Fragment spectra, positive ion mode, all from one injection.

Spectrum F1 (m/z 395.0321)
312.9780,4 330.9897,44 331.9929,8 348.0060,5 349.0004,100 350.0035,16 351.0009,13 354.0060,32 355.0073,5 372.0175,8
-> No confident match or formula. Retention 3.7 min.

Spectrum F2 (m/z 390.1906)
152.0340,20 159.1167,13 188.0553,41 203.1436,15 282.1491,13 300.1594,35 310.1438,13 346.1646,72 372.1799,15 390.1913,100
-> C21H28NO6+; most likely C21H27NO6 as [M+H]+. No structure assigned. Estimated probability 0.98. Retention 3.8 min.
Peak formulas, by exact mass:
- m/z 152.0340 C7H6NO3+
- m/z 188.0553 C7H10NO5+
- m/z 203.1436 C14H19O+
- m/z 282.1491 C18H20NO2+
- m/z 300.1594 C18H22NO3+ (C3H6O3 lost)
- m/z 310.1438 C19H20NO3+ (C2H8O3 lost)
- m/z 346.1646 C19H24NO5+ (C2H4O lost)
- m/z 372.1799 C21H26NO5+ (H2O lost)
- m/z 390.1913 C21H28NO6+ precursor

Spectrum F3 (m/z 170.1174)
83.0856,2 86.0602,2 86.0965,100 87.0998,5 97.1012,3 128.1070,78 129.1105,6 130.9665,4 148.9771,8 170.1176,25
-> The ion is C9H16NO2+. May be an in-source fragment. Estimated probability 0.99. Retention 3.8 min.
Peak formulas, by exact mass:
- m/z 86.0965 C5H12N+ (C4H4O2 lost)
- m/z 128.1070 C7H14NO+ (C2H2O lost)
- m/z 170.1176 C9H16NO2+ precursor

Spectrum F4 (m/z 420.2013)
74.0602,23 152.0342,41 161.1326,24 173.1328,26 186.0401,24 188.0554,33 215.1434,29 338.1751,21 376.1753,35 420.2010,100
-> C22H30NO7+; most likely C22H29NO7 as [M+H]+. No structure assigned. Estimated probability 0.95. Retention 3.8 min.
Peak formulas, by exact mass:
- m/z 74.0602 C3H8NO+
- m/z 152.0342 C7H6NO3+
- m/z 186.0401 C7H8NO5+
- m/z 188.0554 C7H10NO5+
- m/z 215.1434 C15H19O+
- m/z 338.1751 C21H24NO3+ (CH6O4 lost)
- m/z 376.1753 C20H26NO6+ (C2H4O lost)
- m/z 420.2010 C22H30NO7+ precursor

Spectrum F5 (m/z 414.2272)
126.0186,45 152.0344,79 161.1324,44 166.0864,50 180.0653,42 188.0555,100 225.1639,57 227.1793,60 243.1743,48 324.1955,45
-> C24H32NO5+; most likely C24H31NO5 as [M+H]+. No structure assigned. Estimated probability 0.95. Retention 3.8 min.
Peak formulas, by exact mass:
- m/z 126.0186 C5H4NO3+
- m/z 152.0344 C7H6NO3+
- m/z 166.0864 C9H12NO2+
- m/z 180.0653 C9H10NO3+
- m/z 188.0555 C7H10NO5+
- m/z 225.1639 C17H21+
- m/z 227.1793 C17H23+
- m/z 243.1743 C17H23O+
- m/z 324.1955 C21H26NO2+ (C3H6O3 lost)

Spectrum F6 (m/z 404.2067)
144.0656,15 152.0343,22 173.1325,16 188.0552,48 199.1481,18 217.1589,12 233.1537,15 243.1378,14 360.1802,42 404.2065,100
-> The ion is C22H30NO6+. Estimated probability 1.00. Retention 3.9 min.
Peak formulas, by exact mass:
- m/z 144.0656 C6H10NO3+
- m/z 152.0343 C7H6NO3+
- m/z 188.0552 C7H10NO5+
- m/z 199.1481 C15H19+
- m/z 217.1589 C15H21O+
- m/z 233.1537 C15H21O2+
- m/z 243.1378 C16H19O2+
- m/z 360.1802 C20H26NO5+ (C2H4O lost)
- m/z 404.2065 C22H30NO6+ precursor

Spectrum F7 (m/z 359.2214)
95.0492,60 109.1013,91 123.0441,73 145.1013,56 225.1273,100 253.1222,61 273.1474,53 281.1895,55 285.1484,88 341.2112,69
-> The ion is C22H31O4+. Class: Prenol lipids. Estimated probability 1.00. Retention 3.9 min.
Peak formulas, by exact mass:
- m/z 95.0492 C6H7O+
- m/z 109.1013 C8H13+
- m/z 123.0441 C7H7O2+
- m/z 145.1013 C11H13+
- m/z 225.1273 C16H17O+
- m/z 281.1895 C20H25O+ (C2H6O3 lost)
- m/z 285.1484 C18H21O3+ (C4H10O lost)
- m/z 341.2112 C22H29O3+ (H2O lost)

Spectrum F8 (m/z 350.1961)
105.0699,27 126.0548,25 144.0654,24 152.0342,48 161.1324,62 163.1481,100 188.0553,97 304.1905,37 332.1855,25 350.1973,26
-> C19H28NO5+; most likely C19H27NO5 as [M+H]+. No structure assigned. Estimated probability 0.92. Retention 3.9 min.
Peak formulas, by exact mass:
- m/z 105.0699 C8H9+
- m/z 126.0548 C6H8NO2+
- m/z 144.0654 C6H10NO3+
- m/z 152.0342 C7H6NO3+
- m/z 163.1481 C12H19+
- m/z 188.0553 C7H10NO5+
- m/z 304.1905 C18H26NO3+ (CH2O2 lost)
- m/z 332.1855 C19H26NO4+ (H2O lost)
- m/z 350.1973 C19H28NO5+ precursor

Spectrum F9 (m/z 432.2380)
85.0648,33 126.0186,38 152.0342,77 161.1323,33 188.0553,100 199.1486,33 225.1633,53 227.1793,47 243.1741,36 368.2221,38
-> C24H34NO6+; most likely C24H33NO6 as [M+H]+. No structure assigned. Estimated probability 0.95. Retention 3.9 min.
Peak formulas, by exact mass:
- m/z 85.0648 C5H9O+
- m/z 126.0186 C5H4NO3+
- m/z 152.0342 C7H6NO3+
- m/z 188.0553 C7H10NO5+
- m/z 199.1486 C15H19+
- m/z 225.1633 C17H21+
- m/z 227.1793 C17H23+
- m/z 243.1741 C17H23O+
- m/z 368.2221 C23H30NO3+ (CH2O2 + H2O lost)

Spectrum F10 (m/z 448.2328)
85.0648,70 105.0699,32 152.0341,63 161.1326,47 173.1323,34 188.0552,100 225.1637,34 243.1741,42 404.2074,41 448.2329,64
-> C24H34NO7+; most likely C24H33NO7 as [M+H]+. No structure assigned. Estimated probability 0.95. Retention 3.9 min.
Peak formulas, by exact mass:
- m/z 85.0648 C5H9O+
- m/z 105.0699 C8H9+
- m/z 152.0341 C7H6NO3+
- m/z 188.0552 C7H10NO5+
- m/z 225.1637 C17H21+
- m/z 243.1741 C17H23O+
- m/z 404.2074 C22H30NO6+ (C2H4O lost)
- m/z 448.2329 C24H34NO7+ precursor

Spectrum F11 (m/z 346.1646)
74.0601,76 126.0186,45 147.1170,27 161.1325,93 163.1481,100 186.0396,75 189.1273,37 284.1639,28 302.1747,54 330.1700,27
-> The ion is C19H24NO5+. Estimated probability 0.98. Retention 3.9 min.
Peak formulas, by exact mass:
- m/z 74.0601 C3H8NO+
- m/z 126.0186 C5H4NO3+
- m/z 147.1170 C11H15+
- m/z 163.1481 C12H19+
- m/z 186.0396 C7H8NO5+
- m/z 189.1273 C13H17O+
- m/z 284.1639 C18H22NO2+ (CH2O3 lost)
- m/z 302.1747 C18H24NO3+ (CO2 lost)

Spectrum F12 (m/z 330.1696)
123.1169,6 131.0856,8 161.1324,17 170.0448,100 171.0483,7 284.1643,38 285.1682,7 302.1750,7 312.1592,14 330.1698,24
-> The ion is C19H24NO4+. Estimated probability 1.00. Retention 3.9 min.
Peak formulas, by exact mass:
- m/z 123.1169 C9H15+
- m/z 131.0856 C10H11+
- m/z 170.0448 C7H8NO4+
- m/z 284.1643 C18H22NO2+ (CH2O2 lost)
- m/z 302.1750 C18H24NO3+ (CO lost)
- m/z 312.1592 C19H22NO3+ (H2O lost)
- m/z 330.1698 C19H24NO4+ precursor

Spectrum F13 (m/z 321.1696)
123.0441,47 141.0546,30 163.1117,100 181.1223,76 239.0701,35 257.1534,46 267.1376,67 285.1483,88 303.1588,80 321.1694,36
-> Ion C18H25O5+; neutral C18H24O5, RDBE 7; structure open. Retention 3.9 min.
Peak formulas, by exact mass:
- m/z 123.0441 C7H7O2+
- m/z 141.0546 C7H9O3+
- m/z 163.1117 C11H15O+
- m/z 181.1223 C11H17O2+
- m/z 257.1534 C17H21O2+ (CH2O2 + H2O lost)
- m/z 267.1376 C18H19O2+ (3 H2O lost)
- m/z 285.1483 C18H21O3+ (2 H2O lost)
- m/z 303.1588 C18H23O4+ (H2O lost)
- m/z 321.1694 C18H25O5+ precursor

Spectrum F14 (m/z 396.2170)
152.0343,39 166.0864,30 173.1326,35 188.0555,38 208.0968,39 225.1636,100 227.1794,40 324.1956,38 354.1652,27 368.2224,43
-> Tentative composition C24H30NO4+. Estimated probability 0.76. Retention 4.0 min.
Peak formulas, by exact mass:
- m/z 152.0343 C7H6NO3+
- m/z 166.0864 C9H12NO2+
- m/z 208.0968 C11H14NO3+
- m/z 225.1636 C17H21+
- m/z 227.1794 C17H23+
- m/z 324.1956 C21H26NO2+ (C3H4O2 lost)
- m/z 368.2224 C23H30NO3+ (CO lost)

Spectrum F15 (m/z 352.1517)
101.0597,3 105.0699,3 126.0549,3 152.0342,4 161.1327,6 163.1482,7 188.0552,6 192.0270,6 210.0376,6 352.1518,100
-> C19H23NNaO4+; most likely C19H23NO4 as [M+Na]+. No structure assigned. Estimated probability 0.93. Retention 4.0 min.
Peak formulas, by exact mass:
- m/z 101.0597 C5H9O2+
- m/z 105.0699 C8H9+
- m/z 126.0549 C6H8NO2+
- m/z 152.0342 C7H6NO3+
- m/z 163.1482 C12H19+
- m/z 192.0270 C7H7NNaO4+
- m/z 352.1518 C19H23NNaO4+ precursor

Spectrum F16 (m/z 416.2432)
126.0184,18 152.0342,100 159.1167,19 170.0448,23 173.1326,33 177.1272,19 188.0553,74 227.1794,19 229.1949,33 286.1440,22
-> The ion is C24H34NO5+. Estimated probability 1.00. Retention 4.0 min.
Peak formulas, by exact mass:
- m/z 126.0184 C5H4NO3+
- m/z 152.0342 C7H6NO3+
- m/z 170.0448 C7H8NO4+
- m/z 177.1272 C12H17O+
- m/z 188.0553 C7H10NO5+
- m/z 227.1794 C17H23+
- m/z 229.1949 C17H25+
- m/z 286.1440 C17H20NO3+

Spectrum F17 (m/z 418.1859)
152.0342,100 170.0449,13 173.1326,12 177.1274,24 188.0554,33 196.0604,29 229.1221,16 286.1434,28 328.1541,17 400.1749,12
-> The ion is C22H28NO7+. Estimated probability 1.00. Retention 4.0 min.
Peak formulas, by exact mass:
- m/z 152.0342 C7H6NO3+
- m/z 170.0449 C7H8NO4+
- m/z 177.1274 C12H17O+
- m/z 188.0554 C7H10NO5+
- m/z 196.0604 C9H10NO4+
- m/z 229.1221 C15H17O2+
- m/z 286.1434 C17H20NO3+
- m/z 328.1541 C19H22NO4+ (C3H6O3 lost)
- m/z 400.1749 C22H26NO6+ (H2O lost)

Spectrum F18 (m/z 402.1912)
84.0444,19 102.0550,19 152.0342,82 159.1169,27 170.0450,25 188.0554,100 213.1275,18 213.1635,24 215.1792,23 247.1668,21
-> Tentative composition C22H28NO6+. Estimated probability 0.86. Retention 4.1 min.
Peak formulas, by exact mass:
- m/z 84.0444 C4H6NO+
- m/z 102.0550 C4H8NO2+
- m/z 152.0342 C7H6NO3+
- m/z 170.0450 C7H8NO4+
- m/z 188.0554 C7H10NO5+
- m/z 213.1275 C15H17O+
- m/z 213.1635 C16H21+
- m/z 215.1792 C16H23+

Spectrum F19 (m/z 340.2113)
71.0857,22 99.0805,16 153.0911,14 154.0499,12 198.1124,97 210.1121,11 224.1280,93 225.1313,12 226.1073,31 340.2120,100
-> C18H30NO5+; most likely C18H29NO5 as [M+H]+. No structure assigned. Estimated probability 0.86. Retention 4.1 min.
Peak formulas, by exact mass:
- m/z 71.0857 C5H11+
- m/z 99.0805 C6H11O+
- m/z 153.0911 C9H13O2+
- m/z 154.0499 C7H8NO3+
- m/z 198.1124 C10H16NO3+
- m/z 210.1121 C11H16NO3+
- m/z 224.1280 C12H18NO3+
- m/z 226.1073 C11H16NO4+
- m/z 340.2120 C18H30NO5+ precursor

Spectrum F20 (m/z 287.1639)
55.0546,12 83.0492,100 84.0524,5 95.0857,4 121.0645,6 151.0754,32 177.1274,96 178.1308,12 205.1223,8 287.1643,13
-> The ion is C18H23O3+. Estimated probability 0.93. Retention 4.1 min.
Peak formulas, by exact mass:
- m/z 55.0546 C4H7+
- m/z 83.0492 C5H7O+
- m/z 95.0857 C7H11+
- m/z 121.0645 C8H9O+
- m/z 151.0754 C9H11O2+
- m/z 177.1274 C12H17O+
- m/z 205.1223 C13H17O2+ (C5H6O lost)
- m/z 287.1643 C18H23O3+ precursor

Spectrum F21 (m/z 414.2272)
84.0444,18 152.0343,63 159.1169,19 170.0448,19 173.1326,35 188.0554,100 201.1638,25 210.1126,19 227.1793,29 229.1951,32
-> The ion is C24H32NO5+. Estimated probability 1.00. Retention 4.2 min.
Peak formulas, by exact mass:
- m/z 84.0444 C4H6NO+
- m/z 152.0343 C7H6NO3+
- m/z 170.0448 C7H8NO4+
- m/z 188.0554 C7H10NO5+
- m/z 201.1638 C15H21+
- m/z 210.1126 C11H16NO3+
- m/z 227.1793 C17H23+
- m/z 229.1951 C17H25+

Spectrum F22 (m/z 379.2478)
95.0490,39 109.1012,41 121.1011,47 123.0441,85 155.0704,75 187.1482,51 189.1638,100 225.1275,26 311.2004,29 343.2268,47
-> C22H35O5+; most likely C22H34O5 as [M+H]+. No structure assigned. Class: Prenol lipids. Estimated probability 0.96. Retention 4.2 min.
Peak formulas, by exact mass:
- m/z 95.0490 C6H7O+
- m/z 109.1012 C8H13+
- m/z 121.1011 C9H13+
- m/z 123.0441 C7H7O2+
- m/z 155.0704 C8H11O3+
- m/z 187.1482 C14H19+
- m/z 189.1638 C14H21+
- m/z 311.2004 C21H27O2+ (CH8O3 lost)
- m/z 343.2268 C22H31O3+ (2 H2O lost)

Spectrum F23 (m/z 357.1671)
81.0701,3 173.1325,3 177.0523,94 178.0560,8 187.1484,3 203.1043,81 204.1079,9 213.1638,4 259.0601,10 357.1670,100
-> C19H26NaO5+; most likely C19H26O5 as [M+Na]+. No structure assigned. Estimated probability 0.90. Retention 4.3 min.
Peak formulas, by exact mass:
- m/z 177.0523 C8H10NaO3+
- m/z 203.1043 C11H16NaO2+
- m/z 213.1638 C16H21+
- m/z 357.1670 C19H26NaO5+ precursor

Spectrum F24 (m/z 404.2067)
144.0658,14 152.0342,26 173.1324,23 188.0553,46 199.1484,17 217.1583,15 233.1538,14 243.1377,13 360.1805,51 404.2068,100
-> C22H30NO6+; most likely C22H29NO6 as [M+H]+. No structure assigned. Estimated probability 0.96. Retention 4.3 min.
Peak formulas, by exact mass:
- m/z 144.0658 C6H10NO3+
- m/z 152.0342 C7H6NO3+
- m/z 188.0553 C7H10NO5+
- m/z 199.1484 C15H19+
- m/z 217.1583 C15H21O+
- m/z 233.1538 C15H21O2+
- m/z 243.1377 C16H19O2+
- m/z 360.1805 C20H26NO5+ (C2H4O lost)
- m/z 404.2068 C22H30NO6+ precursor

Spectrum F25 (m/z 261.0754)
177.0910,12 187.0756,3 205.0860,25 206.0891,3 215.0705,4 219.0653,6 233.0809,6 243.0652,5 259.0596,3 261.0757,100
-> C14H13O5+; most likely C14H12O5 as [M+H]+. No structure assigned. Estimated probability 0.71. Retention 4.3 min.
Structure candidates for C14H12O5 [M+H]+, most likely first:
- COc1cc(O)c2c(=O)oc3c(c2c1)C(=O)CC3C (0.05)
- 1-deoxyrubralactone, COc1cc(O)c2c(=O)oc3c(c2c1)C(C)CC3=O (0.05)
- 6-hydroxy-2,3,8-trimethyl-4-oxochromene-5,7-dicarbaldehyde, Cc1oc2c(C)c(C=O)c(O)c(C=O)c2c(=O)c1C (0.04)
- other (0.86)
Peak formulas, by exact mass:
- m/z 177.0910 C11H13O2+ (C3O3 lost)
- m/z 187.0756 C12H11O2+ (C2H2O3 lost)
- m/z 205.0860 C12H13O3+ (C2O2 lost)
- m/z 215.0705 C13H11O3+ (CH2O2 lost)
- m/z 219.0653 C12H11O4+ (C2H2O lost)
- m/z 233.0809 C13H13O4+ (CO lost)
- m/z 243.0652 C14H11O4+ (H2O lost)
- m/z 261.0757 C14H13O5+ precursor

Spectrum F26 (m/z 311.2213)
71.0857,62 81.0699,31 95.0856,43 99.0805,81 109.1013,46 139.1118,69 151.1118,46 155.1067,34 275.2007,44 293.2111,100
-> The ion is C18H31O4+. Estimated probability 1.00. Retention 4.3 min.
Peak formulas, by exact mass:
- m/z 71.0857 C5H11+
- m/z 81.0699 C6H9+
- m/z 95.0856 C7H11+
- m/z 99.0805 C6H11O+
- m/z 109.1013 C8H13+
- m/z 139.1118 C9H15O+
- m/z 151.1118 C10H15O+
- m/z 155.1067 C9H15O2+
- m/z 275.2007 C18H27O2+ (2 H2O lost)
- m/z 293.2111 C18H29O3+ (H2O lost)

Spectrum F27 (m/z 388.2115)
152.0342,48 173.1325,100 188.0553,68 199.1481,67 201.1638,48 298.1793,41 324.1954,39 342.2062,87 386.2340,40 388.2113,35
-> The ion is C22H30NO5+. Estimated probability 1.00. Retention 4.4 min.
Peak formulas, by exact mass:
- m/z 152.0342 C7H6NO3+
- m/z 188.0553 C7H10NO5+
- m/z 199.1481 C15H19+
- m/z 201.1638 C15H21+
- m/z 298.1793 C19H24NO2+ (C3H6O3 lost)
- m/z 324.1954 C21H26NO2+ (CH2O2 + H2O lost)
- m/z 342.2062 C21H28NO3+ (CH2O2 lost)
- m/z 388.2113 C22H30NO5+ precursor

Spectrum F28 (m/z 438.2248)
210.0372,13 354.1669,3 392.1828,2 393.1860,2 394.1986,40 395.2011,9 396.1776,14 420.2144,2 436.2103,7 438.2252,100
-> C24H33NNaO5+; most likely C24H33NO5 as [M+Na]+. No structure assigned. Estimated probability 0.91. Retention 4.4 min.
Peak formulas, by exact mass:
- m/z 210.0372 C7H9NNaO5+
- m/z 354.1669 C19H25NNaO4+ (C5H8O lost)
- m/z 392.1828 C22H27NNaO4+ (C2H6O lost)
- m/z 394.1986 C22H29NNaO4+ (C2H4O lost)
- m/z 396.1776 C21H27NNaO5+ (C3H6 lost)
- m/z 420.2144 C24H31NNaO4+ (H2O lost)
- m/z 438.2252 C24H33NNaO5+ precursor

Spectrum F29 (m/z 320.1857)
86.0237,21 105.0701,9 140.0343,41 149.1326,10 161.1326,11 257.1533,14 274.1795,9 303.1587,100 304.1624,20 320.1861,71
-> The ion is C18H26NO4+. Estimated probability 0.99. Retention 4.4 min.
Peak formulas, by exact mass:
- m/z 86.0237 C3H4NO2+
- m/z 105.0701 C8H9+
- m/z 140.0343 C6H6NO3+
- m/z 149.1326 C11H17+
- m/z 257.1533 C17H21O2+ (CH5NO2 lost)
- m/z 274.1795 C17H24NO2+ (CH2O2 lost)
- m/z 303.1587 C18H23O4+ (NH3 lost)
- m/z 320.1861 C18H26NO4+ precursor

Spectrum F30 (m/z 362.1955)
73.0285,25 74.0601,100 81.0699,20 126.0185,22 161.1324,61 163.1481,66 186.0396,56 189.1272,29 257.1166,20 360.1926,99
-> C20H28NO5+; most likely C20H27NO5 as [M+H]+. No structure assigned. Estimated probability 0.95. Retention 4.5 min.
Structure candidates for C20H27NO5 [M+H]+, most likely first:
- CC1C=CC2CCCCC2C1c1cc(NCC(O)CO)c(C=O)c(=O)o1 (in silico) (0.13)
- other (0.87)
Peak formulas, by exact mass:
- m/z 73.0285 C3H5O2+
- m/z 74.0601 C3H8NO+
- m/z 81.0699 C6H9+
- m/z 126.0185 C5H4NO3+
- m/z 163.1481 C12H19+
- m/z 186.0396 C7H8NO5+
- m/z 189.1272 C13H17O+
- m/z 257.1166 C16H17O3+

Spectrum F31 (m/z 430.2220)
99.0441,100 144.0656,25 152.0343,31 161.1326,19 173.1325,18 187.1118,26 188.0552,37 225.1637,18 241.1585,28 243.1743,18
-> Tentative composition C24H32NO6+. Estimated probability 0.88. Retention 4.5 min.
Peak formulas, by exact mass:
- m/z 99.0441 C5H7O2+
- m/z 144.0656 C6H10NO3+
- m/z 152.0343 C7H6NO3+
- m/z 187.1118 C13H15O+
- m/z 188.0552 C7H10NO5+
- m/z 225.1637 C17H21+
- m/z 241.1585 C17H21O+
- m/z 243.1743 C17H23O+

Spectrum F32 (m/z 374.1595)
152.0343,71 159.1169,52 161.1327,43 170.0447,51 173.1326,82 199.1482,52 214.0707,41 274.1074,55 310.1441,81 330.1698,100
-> C20H24NO6+; most likely C20H23NO6 as [M+H]+. No structure assigned. Estimated probability 0.92. Retention 4.5 min.
Peak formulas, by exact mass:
- m/z 152.0343 C7H6NO3+
- m/z 170.0447 C7H8NO4+
- m/z 199.1482 C15H19+
- m/z 214.0707 C9H12NO5+
- m/z 274.1074 C15H16NO4+
- m/z 310.1441 C19H20NO3+ (CH2O2 + H2O lost)
- m/z 330.1698 C19H24NO4+ (CO2 lost)

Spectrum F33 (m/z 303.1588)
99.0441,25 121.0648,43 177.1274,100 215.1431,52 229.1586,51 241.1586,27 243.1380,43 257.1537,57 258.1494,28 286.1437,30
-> The ion is C18H23O4+. Estimated probability 0.99. Retention 4.5 min.
Peak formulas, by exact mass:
- m/z 99.0441 C5H7O2+
- m/z 121.0648 C8H9O+
- m/z 177.1274 C12H17O+
- m/z 215.1431 C15H19O+ (C3H4O3 lost)
- m/z 229.1586 C16H21O+ (C2H2O3 lost)
- m/z 241.1586 C17H21O+ (CH2O3 lost)
- m/z 243.1380 C16H19O2+ (C2H4O2 lost)
- m/z 257.1537 C17H21O2+ (CH2O2 lost)

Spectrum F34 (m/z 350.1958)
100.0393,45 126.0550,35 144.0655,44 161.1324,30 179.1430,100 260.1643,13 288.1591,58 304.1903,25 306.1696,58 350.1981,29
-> C19H28NO5+; most likely C19H27NO5 as [M+H]+. No structure assigned. Estimated probability 0.99. Retention 4.6 min.
Peak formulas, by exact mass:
- m/z 100.0393 C4H6NO2+
- m/z 126.0550 C6H8NO2+
- m/z 144.0655 C6H10NO3+
- m/z 179.1430 C12H19O+
- m/z 260.1643 C16H22NO2+ (C3H6O3 lost)
- m/z 288.1591 C17H22NO3+ (C2H6O2 lost)
- m/z 304.1903 C18H26NO3+ (CH2O2 lost)
- m/z 306.1696 C17H24NO4+ (C2H4O lost)
- m/z 350.1981 C19H28NO5+ precursor

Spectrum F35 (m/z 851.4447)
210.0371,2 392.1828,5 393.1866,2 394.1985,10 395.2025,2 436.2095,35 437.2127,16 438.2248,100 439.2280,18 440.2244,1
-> Not annotated. Retention 4.6 min.

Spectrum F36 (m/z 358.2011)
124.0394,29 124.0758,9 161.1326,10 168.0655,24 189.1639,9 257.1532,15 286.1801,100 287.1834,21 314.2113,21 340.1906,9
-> The ion is C21H28NO4+. Estimated probability 0.99. Retention 4.7 min.
Peak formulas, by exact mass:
- m/z 124.0394 C6H6NO2+
- m/z 124.0758 C7H10NO+
- m/z 168.0655 C8H10NO3+
- m/z 189.1639 C14H21+
- m/z 257.1532 C17H21O2+
- m/z 286.1801 C18H24NO2+ (C3H4O2 lost)
- m/z 314.2113 C20H28NO2+ (CO2 lost)
- m/z 340.1906 C21H26NO3+ (H2O lost)

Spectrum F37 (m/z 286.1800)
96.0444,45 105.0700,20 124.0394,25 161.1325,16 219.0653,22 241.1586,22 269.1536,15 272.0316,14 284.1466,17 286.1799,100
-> The ion is C18H24NO2+. Estimated probability 0.93. Retention 4.8 min.
Peak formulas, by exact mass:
- m/z 96.0444 C5H6NO+
- m/z 105.0700 C8H9+
- m/z 124.0394 C6H6NO2+
- m/z 241.1586 C17H21O+ (CH3NO lost)
- m/z 269.1536 C18H21O2+ (NH3 lost)
- m/z 286.1799 C18H24NO2+ precursor

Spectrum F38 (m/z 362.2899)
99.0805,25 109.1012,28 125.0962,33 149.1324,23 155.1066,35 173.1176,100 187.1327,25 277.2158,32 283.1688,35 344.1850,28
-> The ion is C19H40NO5+. Estimated probability 1.00. Retention 4.8 min.
Peak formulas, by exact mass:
- m/z 99.0805 C6H11O+
- m/z 109.1012 C8H13+
- m/z 125.0962 C8H13O+
- m/z 149.1324 C11H17+
- m/z 155.1066 C9H15O2+
- m/z 187.1327 C10H19O3+
- m/z 277.2158 C18H29O2+ (CH11NO3 lost)

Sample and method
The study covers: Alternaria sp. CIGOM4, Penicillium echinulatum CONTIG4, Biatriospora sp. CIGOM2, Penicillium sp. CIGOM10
Instrument: Q Exactive Plus
Extract: methanol-chloroform 1:1, defatted with hexane
Material: fungal solid rice culture extract
Project: SELECTED DEEP SEA SEDIMENT FUNGI CIGOM 20211012
